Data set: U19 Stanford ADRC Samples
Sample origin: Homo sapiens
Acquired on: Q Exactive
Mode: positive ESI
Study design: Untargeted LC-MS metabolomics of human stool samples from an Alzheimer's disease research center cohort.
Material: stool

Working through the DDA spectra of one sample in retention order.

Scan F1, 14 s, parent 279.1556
81.0337:50 (C5H5O+);84.0446:13 (C4H6NO+);84.0810:100 (C5H10N+);96.0445:15 (C5H6NO+);97.0286:27 (C5H5O2+);98.0602:12 (C5H8NO+);112.0759:11 (C6H10NO+);112.8959:28;128.0710:86 (C6H10NO2+);130.0503:17 (C5H8NO3+);130.0867:56 (C6H12NO2+);147.1131:12 (C6H15N2O2+);180.0659:40 (C9H10NO3+);180.9042:27;195.9779:11;196.8785:18;208.0609:11;212.8522:58;216.0870:16 (C9H14NO5+);216.1232:13 (C10H18NO4+);225.1236:42 (C11H17N2O3+);226.0712:31;243.1343:15 (C11H19N2O4+);244.0819:30;244.1182:22 (C11H18NO5+);262.0924:53;262.1288:71 (C11H20NO6+);279.1554:31 (C11H23N2O6+ (precursor))
What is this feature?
Likely formula C11H22N2O6 ([M+H]+, ion C11H23N2O6+). Estimated probability 0.97.
Chance of each structure for C11H22N2O6 [M+H]+: NC(CCCCNCC(=O)C(O)C(O)CO)C(=O)O (32%); NC(CCCCNCC1(O)OCC(O)C1O)C(=O)O (10%); none of these (58%)

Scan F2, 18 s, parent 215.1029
59.0497:2;72.0811:4 (C4H10N+);83.0606:3 (C4H7N2+);95.0604:3 (C5H7N2+);111.0555:14 (C5H7N2O+);116.0708:2;128.1073:4 (C7H14NO+);153.1024:3 (C8H13N2O+);157.0610:3 (C6H9N2O3+);168.1134:18;169.0974:58 (C8H13N2O2+);170.0300:2;170.1007:5;197.0926:2;215.1029:100 (C9H15N2O4+ (precursor))
Identity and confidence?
Likely formula C9H14N2O4 ([M+H]+, ion C9H15N2O4+). Estimated probability 0.95.

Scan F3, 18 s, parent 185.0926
59.0496:3;72.0811:3;81.0449:15 (C4H5N2+);116.0708:5 (C5H10NO2+);126.0552:6 (C6H8NO2+);127.0505:14 (C5H7N2O2+);138.0554:11 (C7H8NO2+);139.0870:100 (C7H11N2O+);140.0902:9;144.0658:4 (C6H10NO3+);167.0817:3;185.0925:97 (C8H13N2O3+ (precursor))
What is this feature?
Likely formula C8H12N2O3 ([M+H]+, ion C8H13N2O3+). Estimated probability 0.91.

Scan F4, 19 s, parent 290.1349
70.0655:8 (C4H8N+);72.0812:3 (C4H10N+);84.0809:1 (C5H10N+);86.0602:3 (C4H8NO+);87.0442:5 (C4H7O2+);98.0603:1 (C5H8NO+);99.0443:1 (C5H7O2+);112.0872:3 (C5H10N3+);116.0709:2 (C5H10NO2+);122.9247:2;128.0820:2 (C5H10N3O+);129.1025:2 (C6H13N2O+);144.0658:5 (C6H10NO3+);146.0928:18 (C5H12N3O2+);162.0761:1 (C6H12NO4+);182.0929:2 (C8H12N3O2+);184.0461:2;184.0723:1 (C7H10N3O3+);186.0879:1 (C7H12N3O3+);194.0929:1 (C9H12N3O2+);200.1036:8 (C8H14N3O3+);212.1031:2 (C9H14N3O3+);268.8913:1;272.1245:10 (C11H18N3O5+);272.1494:1;273.1277:1;274.1283:2;290.1349:100 (C11H20N3O6+ (precursor))
Best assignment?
Composition C11H20N3O6+; not identified further. Estimated probability 0.93.

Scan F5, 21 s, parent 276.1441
69.0339:11 (C4H5O+);84.0446:13 (C4H6NO+);85.0286:10 (C4H5O2+);86.0966:62 (C5H12N+);87.0316:8;88.0394:39 (C3H6NO2+);97.0285:18 (C5H5O2+);98.0965:8 (C6H12N+);126.0552:25 (C6H8NO2+);127.0393:18 (C6H7O3+);132.1022:46 (C6H14NO2+);138.0553:100 (C7H8NO2+);139.0586:8;143.0581:13;144.0659:19 (C6H10NO3+);144.1022:15 (C7H14NO2+);161.0684:12;164.1072:8 (C10H14NO+);168.0657:14;186.0765:10 (C8H12NO4+);210.1129:16 (C11H16NO3+);212.1284:27 (C11H18NO3+);230.1389:96 (C11H20NO4+);231.1424:13;248.1494:13 (C11H22NO5+);258.1339:91 (C12H20NO5+);259.1375:11;276.1444:85 (C12H22NO6+ (precursor))
Best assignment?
Composition C12H22NO6+; not identified further. Class: Carboxylic acids and derivatives. Estimated probability 1.00.
Chance of each structure for C12H23NO7 [M+H-H2O]+: CC(C)CC(NC(C=O)C(O)C(O)C(O)CO)C(=O)O (25%); CC(C)CC(NCC(=O)C(O)C(O)C(O)CO)C(=O)O (6%); none of these (69%)

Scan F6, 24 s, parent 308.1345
70.0655:16 (C4H8N+);81.0337:21 (C5H5O+);84.0809:16 (C5H10N+);86.0966:47 (C5H12N+);96.0445:10 (C5H6NO+);97.0286:10 (C5H5O2+);113.0711:7;128.0709:15 (C6H10NO2+);128.1074:10 (C7H14NO+);130.0866:9 (C6H12NO2+);132.1023:22 (C6H14NO2+);150.0590:8;164.1073:36 (C10H14NO+);176.0660:11;207.1131:8;210.1128:39 (C11H16NO3+);213.1238:13;225.1235:10;226.1077:14 (C11H16NO4+);244.1182:72 (C11H18NO5+);245.1218:9;253.1184:11;262.1287:45 (C11H20NO6+);263.1323:8;272.1131:100 (C12H18NO6+);273.1171:13;290.1237:48 (C12H20NO7+);308.1348:37 (C12H22NO8+ (precursor))
Best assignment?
Likely formula C12H21NO8 ([M+H]+, ion C12H22NO8+). Estimated probability 0.97.
Chance of each structure for C12H21NO8 [M+H]+: CC(C)CC(NC(=O)C1OC(O)C(O)C(O)C1O)C(=O)O (in silico) (14%); CCC(C)C(NC(=O)C1OC(O)C(O)C(O)C1O)C(=O)O (in silico) (3%); none of these (83%)

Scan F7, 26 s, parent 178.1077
69.0338:6 (C4H5O+);69.0703:38 (C5H9+);73.0287:10 (C3H5O2+);83.0493:6 (C5H7O+);84.0446:6;85.0286:20 (C4H5O2+);85.0650:27 (C5H9O+);97.0650:82 (C6H9O+);101.0599:6 (C5H9O2+);113.0599:62 (C6H9O2+);115.0756:12 (C6H11O2+);119.0495:9;125.0601:70 (C7H9O2+);126.0633:7;127.0392:13;131.0706:22 (C6H11O3+);143.0706:100 (C7H11O3+);144.0740:8;145.0500:6;147.0443:10;151.0618:5;160.0504:6;160.0969:6 (C7H14NO3+);161.0350:6;161.0810:11 (C7H13O4+);162.0763:11 (C6H12NO4+);162.0913:6;172.9524:7
Which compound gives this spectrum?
Likely formula C7H12O4 ([M+NH4]+, ion C7H16NO4+). Estimated probability 0.97.

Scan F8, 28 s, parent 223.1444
55.0548:33 (C4H7+);58.0656:3;59.0496:5 (C3H7O+);83.0493:12 (C5H7O+);87.0442:5 (C4H7O2+);93.0700:4 (C7H9+);101.0599:71 (C5H9O2+);102.0632:3;112.0507:3;121.0651:4 (C8H9O+);123.0919:88 (C7H11N2+);124.0953:6;137.1078:4 (C8H13N2+);165.0549:6;206.0928:6;206.1293:3;207.1134:3;223.1444:100 (C12H19N2O2+ (precursor))
Identity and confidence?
Composition C12H19N2O2+; not identified further. Estimated probability 0.96.

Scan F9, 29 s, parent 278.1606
55.0548:13 (C4H7+);59.0496:8 (C3H7O+);83.0493:9 (C5H7O+);84.0810:11 (C5H10N+);85.0286:16 (C4H5O2+);86.0966:28 (C5H12N+);87.0442:7 (C4H7O2+);97.0285:10 (C5H5O2+);98.0965:7 (C6H12N+);101.0599:33 (C5H9O2+);113.0600:13 (C6H9O2+);123.0443:7 (C7H7O2+);128.0709:12 (C6H10NO2+);130.0867:8 (C6H12NO2+);143.0706:17 (C7H11O3+);144.1023:8 (C7H14NO2+);145.0737:14;179.1182:27;196.1339:11 (C11H18NO2+);214.1441:100 (C11H20NO3+);215.1476:13;216.1236:11 (C10H18NO4+);232.1545:24 (C11H22NO4+);242.1389:56 (C12H20NO4+);244.1183:7 (C11H18NO5+);260.1495:99 (C12H22NO5+);261.1532:13;262.1289:23 (C11H20NO6+)
What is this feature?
Likely formula C12H23NO6 ([M+H]+, ion C12H24NO6+). Estimated probability 0.87.

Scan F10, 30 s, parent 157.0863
55.0184:12 (C3H3O+);55.0548:11 (C4H7+);55.9349:7;69.0339:15 (C4H5O+);69.0703:23 (C5H9+);71.0495:10 (C4H7O+);83.0493:7 (C5H7O+);93.0700:14 (C7H9+);95.0493:7 (C6H7O+);96.0445:9;97.0078:7;97.0650:100 (C6H9O+);98.0601:7;98.0682:8;101.0599:11 (C5H9O2+);106.9921:15;110.0715:7;111.0555:9;111.0807:56 (C7H11O+);111.9686:7;112.0759:14;114.0552:17;115.0756:37 (C6H11O2+);125.0028:18;128.9511:13;129.0912:8 (C7H13O2+);139.0757:23 (C8H11O2+);140.0710:8
Best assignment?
Composition C8H13O3+; not identified further. Estimated probability 0.99.

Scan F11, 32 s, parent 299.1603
55.0548:6 (C4H7+);69.0339:4 (C4H5O+);81.0450:9 (C4H5N2+);87.0316:4;91.0543:8 (C7H7+);101.0599:13 (C5H9O2+);120.0811:23 (C8H10N+);121.0844:5;130.0655:6 (C9H8N+);131.0581:9;132.0811:13 (C9H10N+);133.0844:4;144.0811:6 (C10H10N+);156.0812:5 (C11H10N+);166.0866:8 (C9H12NO2+);178.0866:7 (C10H12NO2+);181.0975:21 (C9H13N2O2+);198.0919:6 (C13H12NO+);199.1083:8 (C9H15N2O3+);216.1023:6 (C13H14NO2+);234.1127:45 (C13H16NO3+);235.1163:17;252.1232:6 (C13H18NO4+);262.1077:29;263.1112:13;280.1182:44;281.1219:19;299.1604:100 (C14H23N2O5+ (precursor))
Identity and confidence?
Composition C14H23N2O5+; not identified further. This ion alone may not settle the call. Estimated probability 0.91.

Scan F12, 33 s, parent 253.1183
55.0548:7 (C4H7+);69.0702:5 (C5H9+);70.0656:4 (C4H8N+);73.0652:5 (C4H9O+);83.0494:3 (C5H7O+);87.0442:4 (C4H7O2+);97.0649:13 (C6H9O+);101.0599:16 (C5H9O2+);118.0864:3 (C5H12NO2+);121.0399:3 (C6H5N2O+);135.0920:2 (C8H11N2+);136.0760:3 (C8H10NO+);137.0462:4;137.0601:2 (C8H9O2+);137.0713:3 (C7H9N2O+);139.0506:46 (C6H7N2O2+);152.0709:5 (C8H10NO2+);153.1025:20 (C8H13N2O+);154.0498:4 (C7H8NO3+);154.0865:7 (C8H12NO2+);177.0660:3 (C9H9N2O2+);218.1179:5;235.1083:6 (C12H15N2O3+);236.0918:4 (C12H14NO4+);236.1285:10;237.1231:4;237.1599:3;253.1184:100 (C12H17N2O4+ (precursor))
Best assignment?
Likely formula C12H16N2O4 ([M+H]+, ion C12H17N2O4+). Estimated probability 0.74.
